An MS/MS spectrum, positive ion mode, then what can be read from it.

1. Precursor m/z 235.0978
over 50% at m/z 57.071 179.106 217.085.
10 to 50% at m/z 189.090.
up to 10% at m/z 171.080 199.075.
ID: C13H15O4+; most likely C13H14O4 as [M+H]+. No structure assigned. Confidence 0.97. Retention time: 74.2 min.
Annotated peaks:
m/z 57.071 C4H9+
m/z 171.080 C12H11O+ (CH2O2 + H2O lost)
m/z 179.106 C11H15O2+ (C2O2 lost)
m/z 189.090 C12H13O2+ (CH2O2 lost)
m/z 217.085 C13H13O3+ (H2O lost)

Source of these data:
Sample origin: Streptomyces coelicolor
MS platform: Diones UltiMate 3000
Preparation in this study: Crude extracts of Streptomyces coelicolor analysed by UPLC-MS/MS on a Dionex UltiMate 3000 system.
Study: Streptomyces data August 2019
Accession: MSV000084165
